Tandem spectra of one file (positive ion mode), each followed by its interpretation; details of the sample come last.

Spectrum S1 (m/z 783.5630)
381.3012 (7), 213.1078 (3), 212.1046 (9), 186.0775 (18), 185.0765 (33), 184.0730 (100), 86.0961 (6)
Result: Unknown. Elutes at 22.9 min.

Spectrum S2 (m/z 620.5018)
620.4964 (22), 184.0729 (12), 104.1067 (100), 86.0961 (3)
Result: [M+H]+ of LPC O-26:1, C34H70NO6P. Elutes at 22.9 min.
Peak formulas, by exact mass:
- 620.4964: C34H71NO6P+ precursor
- 184.0729: C5H15NO4P+
- 104.1067: C5H14NO+

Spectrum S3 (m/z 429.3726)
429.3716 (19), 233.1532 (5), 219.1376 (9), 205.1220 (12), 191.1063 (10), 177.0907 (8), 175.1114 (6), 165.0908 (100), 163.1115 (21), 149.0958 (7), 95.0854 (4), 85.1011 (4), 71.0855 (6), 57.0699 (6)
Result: The ion is C29H49O2+. Class: Prenol lipids. Elutes at 22.9 min.
Peak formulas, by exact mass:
- 429.3716: C29H49O2+ precursor
- 233.1532: C15H21O2+ (C14H28 lost)
- 219.1376: C14H19O2+
- 205.1220: C13H17O2+
- 191.1063: C12H15O2+
- 177.0907: C11H13O2+
- 175.1114: C12H15O+
- 165.0908: C10H13O2+
- 163.1115: C11H15O+
- 149.0958: C10H13O+
- 95.0854: C7H11+
- 85.1011: C6H13+
- 71.0855: C5H11+
- 57.0699: C4H9+

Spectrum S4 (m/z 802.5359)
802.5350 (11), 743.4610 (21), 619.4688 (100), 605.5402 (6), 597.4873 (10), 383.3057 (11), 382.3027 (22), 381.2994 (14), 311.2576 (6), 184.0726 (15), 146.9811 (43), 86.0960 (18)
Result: C44H78NNaO8P+; most likely C44H78NO8P as [M+Na]+. No structure assigned. Class: Glycerophospholipids. Elutes at 22.9 min.
Peak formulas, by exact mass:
- 802.5350: C44H78NNaO8P+ precursor
- 743.4610: C41H69NaO8P+ (C3H9N lost)
- 597.4873: C39H65O4+
- 381.2994: C23H41O4+
- 311.2576: C19H35O3+
- 146.9811: C2H5NaO4P+
- 86.0960: C5H12N+

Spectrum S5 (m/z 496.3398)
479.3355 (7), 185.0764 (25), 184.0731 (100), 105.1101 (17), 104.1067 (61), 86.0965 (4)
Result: Fragments are those of a lysophosphatidylcholine. Mass fits LPC 16:0, C24H50NO7P, as [M+H]+. Elutes at 22.9 min.
Peak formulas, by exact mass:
- 184.0731: C5H15NO4P+
- 104.1067: C5H14NO+

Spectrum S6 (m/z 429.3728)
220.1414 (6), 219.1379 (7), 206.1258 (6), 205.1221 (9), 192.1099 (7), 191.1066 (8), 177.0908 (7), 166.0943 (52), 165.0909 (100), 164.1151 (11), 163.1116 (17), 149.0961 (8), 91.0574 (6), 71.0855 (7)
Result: The ion is C29H49O2+. Class: Prenol lipids. Elutes at 22.9 min.
Peak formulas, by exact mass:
- 219.1379: C14H19O2+
- 205.1221: C13H17O2+
- 191.1066: C12H15O2+
- 177.0908: C11H13O2+
- 165.0909: C10H13O2+
- 163.1116: C11H15O+
- 149.0961: C10H13O+
- 71.0855: C5H11+
Possible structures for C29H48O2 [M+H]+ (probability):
- Cc1c(C)c2c(c(C)c1O)CCC(C)(C=CCC(C)CCCC(C)CCCC(C)C)O2: 0.26
- something else: 0.74

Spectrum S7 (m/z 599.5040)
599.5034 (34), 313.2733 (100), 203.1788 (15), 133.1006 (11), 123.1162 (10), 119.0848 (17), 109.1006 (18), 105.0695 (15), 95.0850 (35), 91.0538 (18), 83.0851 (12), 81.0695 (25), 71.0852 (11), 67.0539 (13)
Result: Best ion formula, uncertain: C39H67O4+. Class: Glycerolipids. Elutes at 22.9 min.
Peak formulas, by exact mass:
- 599.5034: C39H67O4+ precursor
- 313.2733: C19H37O3+
- 203.1788: C15H23+
- 133.1006: C10H13+
- 123.1162: C9H15+
- 119.0848: C9H11+
- 109.1006: C8H13+
- 105.0695: C8H9+
- 95.0850: C7H11+
- 91.0538: C7H7+
- 83.0851: C6H11+
- 81.0695: C6H9+
- 71.0852: C5H11+
- 67.0539: C5H7+

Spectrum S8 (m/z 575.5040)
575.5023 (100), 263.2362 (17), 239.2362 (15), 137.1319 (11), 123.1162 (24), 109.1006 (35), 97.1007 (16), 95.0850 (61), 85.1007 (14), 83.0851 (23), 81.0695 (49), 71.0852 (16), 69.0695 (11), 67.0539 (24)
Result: The ion is C37H67O4+. Class: Glycerolipids. Elutes at 22.9 min.
Peak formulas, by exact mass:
- 575.5023: C37H67O4+ precursor
- 263.2362: C18H31O+
- 239.2362: C16H31O+
- 137.1319: C10H17+
- 123.1162: C9H15+
- 109.1006: C8H13+
- 97.1007: C7H13+
- 95.0850: C7H11+
- 85.1007: C6H13+
- 83.0851: C6H11+
- 81.0695: C6H9+
- 71.0852: C5H11+
- 69.0695: C5H9+
- 67.0539: C5H7+

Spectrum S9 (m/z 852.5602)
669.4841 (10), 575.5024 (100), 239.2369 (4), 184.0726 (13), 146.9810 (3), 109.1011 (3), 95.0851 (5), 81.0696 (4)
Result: C43H83NO13P+; most likely C43H79O13P as [M+NH4]+. No structure assigned. Class: Glycerophospholipids. Elutes at 22.9 min.
Peak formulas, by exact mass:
- 669.4841: C38H70O7P+ (C5H13NO6 lost)
- 575.5024: C37H67O4+
- 184.0726: C5H15NO4P+
- 95.0851: C7H11+

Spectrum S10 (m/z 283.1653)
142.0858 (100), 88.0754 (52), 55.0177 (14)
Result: Best ion formula, uncertain: C14H23N2O4+. Elutes at 22.9 min.
Peak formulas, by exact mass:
- 142.0858: C7H12NO2+ (C7H11NO2 lost)
- 88.0754: C4H10NO+ (C10H13NO3 lost)
- 55.0177: C3H3O+

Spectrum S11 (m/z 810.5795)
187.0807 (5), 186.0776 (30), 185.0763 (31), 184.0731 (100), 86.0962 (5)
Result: Not annotated. Elutes at 22.9 min.

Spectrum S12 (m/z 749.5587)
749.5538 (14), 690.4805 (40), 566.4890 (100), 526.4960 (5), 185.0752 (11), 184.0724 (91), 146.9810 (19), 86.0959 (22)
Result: The ion is C41H79N2NaO6P+. Class: Sphingolipids. Elutes at 23.0 min.
Peak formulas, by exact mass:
- 749.5538: C41H79N2NaO6P+ precursor
- 690.4805: C38H70NNaO6P+ (C3H9N lost)
- 146.9810: C2H5NaO4P+
- 86.0959: C5H12N+

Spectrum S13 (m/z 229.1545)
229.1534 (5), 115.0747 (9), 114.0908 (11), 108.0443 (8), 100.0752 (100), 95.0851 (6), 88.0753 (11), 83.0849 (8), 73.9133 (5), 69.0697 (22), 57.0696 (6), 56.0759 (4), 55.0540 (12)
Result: Best ion formula, uncertain: C11H21N2O3+. Elutes at 23.0 min.
Peak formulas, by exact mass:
- 229.1534: C11H21N2O3+ precursor
- 115.0747: C6H11O2+ (C5H10N2O lost)
- 114.0908: C6H12NO+ (C5H9NO2 lost)
- 108.0443: C6H6NO+ (C5H15NO2 lost)
- 100.0752: C5H10NO+ (C6H11NO2 lost)
- 95.0851: C7H11+ (C4H10N2O3 lost)
- 88.0753: C4H10NO+ (C7H11NO2 lost)
- 83.0849: C6H11+ (C5H10N2O3 lost)
- 69.0697: C5H9+ (C6H12N2O3 lost)
- 57.0696: C4H9+ (C7H12N2O3 lost)
- 55.0540: C4H7+ (C7H14N2O3 lost)

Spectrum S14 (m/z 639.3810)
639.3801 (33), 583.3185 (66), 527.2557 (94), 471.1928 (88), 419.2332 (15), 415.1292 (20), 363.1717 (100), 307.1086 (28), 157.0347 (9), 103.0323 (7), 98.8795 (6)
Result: Unknown. Elutes at 23.0 min.

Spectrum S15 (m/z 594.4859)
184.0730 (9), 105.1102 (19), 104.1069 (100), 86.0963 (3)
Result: The ion is C32H69NO6P+. Class: Glycerophospholipids. Elutes at 23.0 min.
Peak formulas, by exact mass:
- 184.0730: C5H15NO4P+
- 104.1069: C5H14NO+

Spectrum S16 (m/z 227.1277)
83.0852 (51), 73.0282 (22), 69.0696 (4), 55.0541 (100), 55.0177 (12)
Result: The ion is C12H19O4+. Elutes at 23.0 min.
Peak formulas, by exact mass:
- 83.0852: C6H11+ (C6H8O4 lost)
- 73.0282: C3H5O2+ (C9H14O2 lost)
- 55.0541: C4H7+ (C8H12O4 lost)
- 55.0177: C3H3O+ (C9H16O3 lost)

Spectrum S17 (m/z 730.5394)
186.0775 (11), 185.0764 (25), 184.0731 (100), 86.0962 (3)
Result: Lipid: PC 32:2 (C40H76NO8P, [M+H]+). Sum composition; the individual chains are not resolved. Elutes at 23.0 min.
Peak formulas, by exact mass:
- 184.0731: C5H15NO4P+

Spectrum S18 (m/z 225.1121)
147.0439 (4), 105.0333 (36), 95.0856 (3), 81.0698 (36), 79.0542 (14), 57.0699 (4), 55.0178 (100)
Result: The ion is C12H17O4+. Elutes at 23.0 min.
Peak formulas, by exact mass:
- 147.0439: C9H7O2+ (C3H10O2 lost)
- 105.0333: C7H5O+ (C5H12O3 lost)
- 81.0698: C6H9+ (C6H8O4 lost)
- 79.0542: C6H7+ (C6H10O4 lost)
- 55.0178: C3H3O+ (C9H14O3 lost)

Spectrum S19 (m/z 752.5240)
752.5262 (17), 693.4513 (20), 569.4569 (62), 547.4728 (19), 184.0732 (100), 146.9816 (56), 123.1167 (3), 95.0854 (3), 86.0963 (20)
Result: The ion is C40H76NNaO8P+. Class: Glycerophospholipids. Elutes at 23.0 min.
Peak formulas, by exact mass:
- 752.5262: C40H76NNaO8P+ precursor
- 569.4569: C37H61O4+ (C3H15NNaO4P lost)
- 146.9816: C2H5NaO4P+
- 86.0963: C5H12N+

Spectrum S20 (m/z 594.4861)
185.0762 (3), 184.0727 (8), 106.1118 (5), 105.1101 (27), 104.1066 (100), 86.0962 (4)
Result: The ion is C32H69NO6P+. Class: Glycerophospholipids. Elutes at 23.0 min.
Peak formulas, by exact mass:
- 184.0727: C5H15NO4P+
- 104.1066: C5H14NO+
- 86.0962: C5H12N+

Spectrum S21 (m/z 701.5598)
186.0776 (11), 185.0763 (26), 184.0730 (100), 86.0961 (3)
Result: SM 34:2;O2, C39H77N2O6P, [M+H]+; sphingomyelin by its class-specific fragments. Elutes at 23.0 min.
Peak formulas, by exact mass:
- 184.0730: C5H15NO4P+

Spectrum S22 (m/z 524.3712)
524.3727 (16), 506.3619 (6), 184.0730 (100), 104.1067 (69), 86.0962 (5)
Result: Level 3: LPC 18:0 | C26H54NO7P | [M+H]+. Elutes at 23.0 min.
Peak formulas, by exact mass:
- 524.3727: C26H55NO7P+ precursor
- 184.0730: C5H15NO4P+
- 104.1067: C5H14NO+
- 86.0962: C5H12N+

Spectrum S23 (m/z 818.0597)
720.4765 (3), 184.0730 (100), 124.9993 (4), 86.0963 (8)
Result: Unassigned. Elutes at 23.0 min.

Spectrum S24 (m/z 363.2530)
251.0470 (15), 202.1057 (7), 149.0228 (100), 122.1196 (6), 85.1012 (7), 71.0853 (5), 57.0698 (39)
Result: C22H35O4+; most likely C22H34O4 as [M+H]+. No structure assigned. Class: Benzene and substituted derivatives. Elutes at 23.1 min.
Peak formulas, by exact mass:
- 149.0228: C8H5O3+
- 85.1012: C6H13+
- 71.0853: C5H11+
- 57.0698: C4H9+
Possible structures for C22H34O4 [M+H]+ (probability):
- Diisoheptyl phthalate, CC(C)CCCCOC(=O)c1ccccc1C(=O)OCCCCC(C)C: 0.20
- Diheptyl phthalate, CCCCCCCOC(=O)c1ccccc1C(=O)OCCCCCCC: 0.20
- bis(2,4-dimethylpentan-3-yl) benzene-1,2-dicarboxylate, CC(C)C(OC(=O)c1ccccc1C(=O)OC(C(C)C)C(C)C)C(C)C: 0.05
- something else: 0.55

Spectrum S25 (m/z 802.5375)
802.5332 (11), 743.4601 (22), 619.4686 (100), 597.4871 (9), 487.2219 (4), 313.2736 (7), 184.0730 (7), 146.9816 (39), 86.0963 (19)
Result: C44H78NNaO8P+; most likely C44H78NO8P as [M+Na]+. No structure assigned. Elutes at 23.1 min.
Peak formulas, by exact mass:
- 802.5332: C44H78NNaO8P+ precursor
- 743.4601: C41H69NaO8P+ (C3H9N lost)
- 597.4871: C39H65O4+
- 313.2736: C19H37O3+
- 146.9816: C2H5NaO4P+
- 86.0963: C5H12N+

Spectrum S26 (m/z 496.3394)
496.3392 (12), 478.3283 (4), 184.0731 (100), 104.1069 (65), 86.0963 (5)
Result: Level 3: LPC 16:0 | C24H50NO7P | [M+H]+. Elutes at 23.1 min.
Peak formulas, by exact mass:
- 496.3392: C24H51NO7P+ precursor
- 478.3283: C24H49NO6P+ (H2O lost)
- 184.0731: C5H15NO4P+
- 104.1069: C5H14NO+
- 86.0963: C5H12N+

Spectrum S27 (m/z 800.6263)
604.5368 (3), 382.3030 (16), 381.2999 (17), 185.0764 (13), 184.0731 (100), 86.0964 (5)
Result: Unassigned. Elutes at 23.1 min.

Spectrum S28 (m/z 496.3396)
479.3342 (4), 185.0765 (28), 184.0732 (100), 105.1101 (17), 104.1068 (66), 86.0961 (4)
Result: [M+H]+ of LPC 16:0, C24H50NO7P (rule-based lipid annotation). Elutes at 23.1 min.
Peak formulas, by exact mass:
- 184.0732: C5H15NO4P+
- 104.1068: C5H14NO+
- 86.0961: C5H12N+

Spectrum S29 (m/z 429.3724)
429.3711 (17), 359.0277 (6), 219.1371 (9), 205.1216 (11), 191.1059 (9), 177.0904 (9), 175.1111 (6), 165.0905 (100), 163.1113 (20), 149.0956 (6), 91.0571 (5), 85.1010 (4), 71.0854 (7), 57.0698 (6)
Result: The ion is C29H49O2+. Class: Prenol lipids. Elutes at 23.1 min.
Peak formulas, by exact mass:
- 429.3711: C29H49O2+ precursor
- 219.1371: C14H19O2+
- 205.1216: C13H17O2+
- 191.1059: C12H15O2+
- 177.0904: C11H13O2+
- 175.1111: C12H15O+
- 165.0905: C10H13O2+
- 163.1113: C11H15O+
- 149.0956: C10H13O+
- 85.1010: C6H13+
- 71.0854: C5H11+
- 57.0698: C4H9+

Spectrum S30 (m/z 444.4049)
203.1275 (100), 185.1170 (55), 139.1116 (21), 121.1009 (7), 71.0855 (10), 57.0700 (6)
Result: The ion is C26H54NO4+. Class: Fatty Acyls. Elutes at 23.1 min.
Peak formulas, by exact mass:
- 203.1275: C10H19O4+
- 185.1170: C10H17O3+
- 139.1116: C9H15O+
- 121.1009: C9H13+
- 71.0855: C5H11+
- 57.0700: C4H9+

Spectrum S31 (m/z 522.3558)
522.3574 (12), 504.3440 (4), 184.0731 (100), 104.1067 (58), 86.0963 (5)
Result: LPC 18:1, C26H52NO7P, [M+H]+; lysophosphatidylcholine by its class-specific fragments. Elutes at 23.1 min.
Peak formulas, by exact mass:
- 522.3574: C26H53NO7P+ precursor
- 504.3440: C26H51NO6P+ (H2O lost)
- 184.0731: C5H15NO4P+
- 104.1067: C5H14NO+
- 86.0963: C5H12N+

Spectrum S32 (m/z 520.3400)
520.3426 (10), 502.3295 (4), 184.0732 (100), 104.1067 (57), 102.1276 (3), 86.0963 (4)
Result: LPC 18:2, C26H50NO7P, [M+H]+; lysophosphatidylcholine by its class-specific fragments. Elutes at 23.1 min.
Peak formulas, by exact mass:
- 520.3426: C26H51NO7P+ precursor
- 502.3295: C26H49NO6P+ (H2O lost)
- 184.0732: C5H15NO4P+
- 104.1067: C5H14NO+
- 86.0963: C5H12N+

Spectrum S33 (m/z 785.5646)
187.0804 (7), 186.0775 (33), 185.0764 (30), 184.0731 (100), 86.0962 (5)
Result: Unassigned. Elutes at 23.1 min.

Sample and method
Sample origin: Homo sapiens
Acquired on: Orbitrap Eclipse
Preparation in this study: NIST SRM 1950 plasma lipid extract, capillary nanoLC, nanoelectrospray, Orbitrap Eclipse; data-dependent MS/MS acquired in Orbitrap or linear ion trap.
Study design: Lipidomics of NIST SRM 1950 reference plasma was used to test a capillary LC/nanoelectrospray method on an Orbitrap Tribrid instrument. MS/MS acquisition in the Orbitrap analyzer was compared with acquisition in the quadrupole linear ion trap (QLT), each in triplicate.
Run details: material: plasma (NIST SRM 1950 reference material)
Dataset: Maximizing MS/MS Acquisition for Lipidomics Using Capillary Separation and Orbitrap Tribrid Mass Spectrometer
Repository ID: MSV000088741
